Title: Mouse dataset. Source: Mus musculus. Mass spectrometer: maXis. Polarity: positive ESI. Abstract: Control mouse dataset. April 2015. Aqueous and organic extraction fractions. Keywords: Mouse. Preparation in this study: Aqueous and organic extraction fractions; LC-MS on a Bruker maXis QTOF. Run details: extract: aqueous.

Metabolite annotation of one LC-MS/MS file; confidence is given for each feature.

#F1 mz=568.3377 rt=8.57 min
ms2 = [(104.1076, 294, "C5H14NO+"), (166.0605, 44), (181.0283, 44), (184.0730, 999), (185.0768, 78), (186.0735, 44), (507.2470, 141), (508.2524, 54), (550.3248, 77, "C30H49NO6P+ loss of H2O"), (568.3352, 181, "C30H51NO7P+ precursor")]
Lipid: LPC 22:6 (C30H50NO7P, [M+H]+). The chain is known only by its carbons and double bonds.

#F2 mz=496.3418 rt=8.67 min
ms2 = [(104.1074, 250, "C5H14NO+"), (125.0002, 109, "C2H6O4P+"), (184.0743, 999), (185.0764, 74), (258.1086, 37, "C8H21NO6P+"), (313.2725, 62, "C19H37O3+"), (478.3272, 48, "C24H49NO6P+ loss of H2O"), (496.3399, 160, "C24H51NO7P+ precursor")]
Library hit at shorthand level: LPC 16:0 | C24H50NO7P | [M+H]+. Branching and the place of the chain on the backbone are not determined. Compound class: lysophosphatidylcholine.

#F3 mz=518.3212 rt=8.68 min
ms2 = [(104.1072, 295, "C5H14NO+"), (146.9816, 188, "C2H5NaO4P+"), (184.0727, 107), (313.2725, 209, "C19H37O3+"), (314.2758, 45), (459.2469, 999, "C21H41NaO7P+ loss of C3H9N"), (460.2501, 251), (461.2520, 49), (478.3294, 47, "C24H49NO6P+ loss of HNaO"), (518.3198, 163)]
Lipid LPC 16:0 (C24H50NO7P, [M+Na]+); chains and positions are not fixed.

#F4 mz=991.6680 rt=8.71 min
ms2 = [(104.1071, 156, "C5H14NO+"), (184.0726, 268), (478.3220, 53), (496.3380, 999), (497.3411, 302), (498.3454, 47), (991.6685, 170, "C48H101N2O14P2+ precursor")]
The ion is C48H101N2O14P2+. Likely class: Glycerophospholipids.

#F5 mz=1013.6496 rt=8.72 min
ms2 = [(104.1070, 235, "C5H14NO+"), (459.2469, 411), (460.2490, 113), (510.3549, 30), (518.3196, 999), (519.3235, 291), (520.3239, 73), (1013.6493, 180, "C48H100N2NaO14P2+ precursor")]
The ion is C48H100N2NaO14P2+. Likely class: Glycerophospholipids.

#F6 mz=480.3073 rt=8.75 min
ms2 = [(109.1010, 72, "C8H13+"), (121.1023, 78), (184.0704, 79), (265.2484, 66), (266.2581, 73), (313.2754, 100, "C22H35N+•"), (337.2737, 81, "C21H37O3+"), (338.2755, 75), (339.2882, 999, "C21H39O3+"), (340.2909, 202)]
The ion is C23H47NO7P+. Likely class: Glycerophospholipids.

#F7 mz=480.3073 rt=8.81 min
ms2 = [(98.9840, 106, "H4O4P+"), (104.1062, 285, "C5H14NO+"), (124.9993, 87, "C2H6O4P+"), (184.0721, 510), (308.2914, 97), (337.2758, 90), (339.2873, 999, "C21H39O3+"), (340.2939, 250), (433.9851, 72), (451.1657, 60)]
The ion is C23H47NO7P+. Likely class: Glycerophospholipids.

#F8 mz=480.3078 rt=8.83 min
ms2 = [(104.1066, 194, "C5H14NO+"), (109.0964, 68), (125.0000, 90, "C2H6O4P+"), (155.0117, 113), (184.0729, 326), (308.2950, 111, "C20H38NO+"), (309.2997, 81), (339.2886, 999, "C21H39O3+"), (340.2927, 415), (341.2902, 80)]
The ion is C23H47NO7P+. Likely class: Glycerophospholipids.

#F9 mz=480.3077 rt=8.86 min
ms2 = [(104.1063, 33), (155.0116, 41), (184.0709, 61), (216.0603, 45), (265.2516, 75, "C18H33O+"), (308.2929, 187, "C20H38NO+"), (309.2958, 39), (339.2888, 999, "C21H39O3+"), (340.2914, 249), (341.2959, 52)]
The ion is C23H47NO7P+. Likely class: Glycerophospholipids.

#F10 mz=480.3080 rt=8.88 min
ms2 = [(104.1058, 36), (135.1162, 36), (155.0088, 50, "C3H8O5P+"), (184.0732, 68), (216.0604, 37), (265.2502, 36), (308.2930, 179, "C20H38NO+"), (309.2960, 43), (339.2883, 999, "C21H39O3+"), (340.2906, 234)]
The ion is C23H47NO7P+. Likely class: Glycerophospholipids.

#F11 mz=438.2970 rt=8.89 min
ms2 = [(155.0096, 100, "C3H8O5P+"), (184.0771, 70), (266.2821, 999, "C18H36N+"), (267.2861, 279), (284.2939, 302, "C18H38NO+"), (317.1741, 55), (335.1915, 113), (364.2607, 83, "C18H39NO4P+ loss of C3H6O2"), (420.2858, 87, "C21H43NO5P+ loss of H2O"), (438.2969, 88, "C21H45NO6P+ precursor")]
C21H45NO6P+; most likely C21H44NO6P as [M+H]+. No structure assigned. Likely class: Glycerophospholipids.

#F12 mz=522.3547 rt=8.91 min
ms2 = [(104.1072, 175, "C5H14NO+"), (125.0000, 72, "C2H6O4P+"), (166.0616, 33), (184.0730, 999), (185.0749, 64), (339.2881, 41, "C21H39O3+"), (504.3411, 48, "C26H51NO6P+ loss of H2O"), (522.3533, 178, "C26H53NO7P+ precursor")]
[M+H]+ of LPC 18:1, C26H52NO7P (rule-based lipid annotation).

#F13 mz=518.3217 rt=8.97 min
ms2 = [(104.1067, 228, "C5H14NO+"), (124.9988, 152), (146.9844, 45, "C4H4O4P+"), (184.0730, 999), (313.2738, 60, "C19H37O3+"), (339.2897, 66, "C21H39O3+"), (459.2447, 168, "C21H41NaO7P+ loss of C3H9N"), (460.2491, 109), (475.2142, 48), (504.3479, 61)]
The ion is C24H50NNaO7P+. Likely class: Glycerophospholipids.

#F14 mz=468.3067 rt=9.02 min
ms2 = [(97.0981, 46), (124.0173, 55), (127.1469, 47, "C9H19+"), (155.0091, 159, "C3H8O5P+"), (189.1630, 46, "C14H21+"), (253.2595, 65), (296.2969, 195), (327.2872, 999, "C20H39O3+"), (328.2925, 264), (421.8493, 48)]
lysophosphatidylethanolamine; LPE 17:0; C22H46NO7P; [M+H]+. Branching and the place of the chain on the backbone are not determined.

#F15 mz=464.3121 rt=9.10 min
ms2 = [(98.9840, 116, "H4O4P+"), (292.2984, 999, "C20H38N+"), (293.3020, 253), (294.3017, 121), (310.3080, 421, "C20H40NO+"), (321.1001, 129), (390.2805, 156), (445.2924, 111), (446.3039, 112, "C23H45NO5P+ loss of H2O"), (464.3178, 130)]
The ion is C23H47NO6P+. Likely class: Glycerophospholipids.

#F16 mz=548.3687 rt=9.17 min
ms2 = [(104.1079, 230), (124.9977, 124), (167.0744, 55), (184.0724, 999), (185.0740, 108), (207.9991, 93, "C5H7NO6P+"), (321.2461, 58), (365.2997, 60), (478.3237, 62), (548.3726, 213, "C28H55NO7P+ precursor")]
LPC 20:2, C28H54NO7P, [M+H]+; lysophosphatidylcholine by its class-specific fragments. The chain is known only by its carbons and double bonds.

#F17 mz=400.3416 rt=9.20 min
ms2 = [(95.0859, 27, "C7H11+"), (123.1168, 30, "C9H15+"), (129.0766, 30), (144.1006, 167, "C7H14NO2+"), (239.2361, 71, "C16H31O+"), (240.2394, 38), (257.2463, 32, "C16H33O2+"), (341.2672, 272, "C20H37O4+ loss of C3H9N"), (342.2711, 73), (400.3403, 999, "C23H46NO4+ precursor")]
The ion is C23H46NO4+. Likely class: Fatty Acyls.

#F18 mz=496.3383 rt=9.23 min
ms2 = [(104.1060, 230, "C5H14NO+"), (124.9981, 61), (184.0725, 999), (185.0767, 85), (186.0764, 34), (199.0359, 36), (258.1075, 42, "C8H21NO6P+"), (353.3030, 41, "C22H41O3+"), (478.3332, 53), (496.3376, 201, "C24H51NO7P+ precursor")]
lysophosphatidylcholine; LPC 16:0; C24H50NO7P; [M+H]+.

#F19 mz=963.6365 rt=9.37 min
ms2 = [(216.0617, 49, "C5H15NO6P+"), (310.3103, 65, "C20H40NO+"), (341.3036, 802, "C21H41O3+"), (342.3068, 170), (421.2699, 60), (464.3109, 311), (465.3138, 90), (482.3221, 999), (483.3251, 296), (484.3264, 58)]
The ion is C46H97N2O14P2+. Likely class: Glycerophospholipids.

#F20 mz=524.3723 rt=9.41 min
ms2 = [(104.1074, 184, "C5H14NO+"), (124.9997, 53, "C2H6O4P+"), (184.0738, 999), (185.0759, 52), (341.3040, 68, "C21H41O3+"), (506.3582, 38), (524.3702, 130, "C26H55NO7P+ precursor")]
LPC 18:0, C26H54NO7P, [M+H]+; lysophosphatidylcholine by its class-specific fragments. Branching and the place of the chain on the backbone are not determined.

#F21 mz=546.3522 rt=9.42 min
ms2 = [(104.1069, 287, "C5H14NO+"), (146.9813, 179, "C2H5NaO4P+"), (184.0722, 56), (341.3035, 202, "C21H41O3+"), (342.3070, 47), (487.2787, 999, "C23H45NaO7P+ loss of C3H9N"), (488.2817, 215), (489.2832, 42), (546.3514, 209)]
C26H54NO7P, seen as [M+Na]+: LPC 18:0. Class: lysophosphatidylcholine.

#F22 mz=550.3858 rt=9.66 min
ms2 = [(104.1054, 405), (184.0732, 999), (185.0762, 134), (196.1094, 81, "C7H19NO3P+"), (317.1712, 134, "C12H30O7P+"), (318.1752, 99), (342.3104, 107), (367.3217, 186, "C26H41N+•"), (461.2618, 121), (550.3863, 290, "C28H57NO7P+ precursor")]
Fragments are those of a lysophosphatidylcholine. Mass fits LPC 20:1, C28H56NO7P, as [M+H]+. The chain is known only by its carbons and double bonds.

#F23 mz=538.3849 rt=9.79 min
ms2 = [(104.1053, 174), (105.1129, 74), (124.9986, 91, "C2H6O4P+"), (184.0720, 999), (185.0741, 88), (258.1069, 86), (355.3203, 178, "C22H43O3+"), (520.3713, 111, "C27H55NO6P+ loss of H2O"), (521.3801, 75), (538.3817, 250, "C27H57NO7P+ precursor")]
LPC 19:0, C27H56NO7P, [M+H]+; lysophosphatidylcholine by its class-specific fragments. Branching and the place of the chain on the backbone are not determined.

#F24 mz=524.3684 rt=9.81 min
ms2 = [(104.1067, 225, "C5H14NO+"), (125.0001, 98, "C2H6O4P+"), (155.0084, 125), (184.0721, 999), (185.0760, 63), (341.3029, 528, "C21H41O3+"), (342.3084, 116), (354.2998, 108, "C21H40NO3+"), (506.3618, 78, "C26H53NO6P+ loss of H2O"), (524.3654, 144, "C26H55NO7P+ precursor")]
Fragments are those of a lysophosphatidylcholine. Mass fits LPC 18:0, C26H54NO7P, as [M+H]+. Branching and the place of the chain on the backbone are not determined.

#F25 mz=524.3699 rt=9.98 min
ms2 = [(104.1086, 126), (125.0004, 106, "C2H6O4P+"), (155.0087, 69, "C3H8O5P+"), (173.0210, 81, "C3H10O6P+"), (184.0727, 999), (341.3042, 488, "C21H41O3+"), (342.3042, 191), (354.2974, 85, "C21H40NO3+"), (507.3574, 58), (524.3675, 169, "C26H55NO7P+ precursor")]
The ion is C26H55NO7P+. Likely class: Glycerophospholipids.

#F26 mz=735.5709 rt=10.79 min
ms2 = [(184.0717, 109), (244.1497, 30), (376.2718, 127), (376.7734, 81), (377.2696, 79, "C23H37O4+"), (379.2813, 999), (380.2834, 265), (381.2850, 34)]
The ion is C42H80NaO8+. Likely class: Glycerolipids.

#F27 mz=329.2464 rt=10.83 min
ms2 = [(105.0699, 762, "C8H9+"), (117.0699, 775, "C9H9+"), (119.0854, 592, "C9H11+"), (131.0847, 827, "C10H11+"), (145.0999, 999, "C11H13+"), (147.1159, 809, "C11H15+"), (159.1165, 700, "C12H15+"), (161.1293, 859), (199.1456, 563), (329.2455, 750, "C22H33O2+ precursor")]
The ion is C22H33O2+.

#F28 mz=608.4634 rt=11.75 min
ms2 = [(104.1078, 233), (184.0728, 999), (185.0733, 101), (258.1119, 81), (327.2241, 80), (425.3952, 193, "C27H53O3+"), (426.4058, 108, "C30H52N+"), (506.3641, 66), (520.3780, 88), (608.4641, 247, "C32H67NO7P+ precursor")]
Lipid: LPC 24:0 (C32H66NO7P, [M+H]+). Branching and the place of the chain on the backbone are not determined.

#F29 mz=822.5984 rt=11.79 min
ms2 = [(146.9815, 424), (162.9524, 122), (184.0724, 999), (639.5353, 307), (760.4987, 156), (763.5189, 265), (764.5341, 238, "C44H77O8P+•"), (802.5395, 107), (820.5427, 104), (822.5930, 421, "C47H85NO8P+ precursor")]
The ion is C47H85NO8P+. Likely class: Glycerophospholipids.

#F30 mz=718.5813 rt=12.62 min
ms2 = [(184.0730, 999), (264.2686, 97, "C18H34N+"), (282.2767, 139, "C18H36NO+"), (300.2883, 140, "C18H38NO2+"), (318.2978, 153, "C18H40NO3+"), (520.5019, 112), (538.5153, 392, "C34H68NO3+"), (539.5193, 153), (556.5280, 213, "C34H70NO4+"), (557.5288, 171, "C38H69O2+")]
Best formula C40H79NO9 as [M+H]+; not identified further.
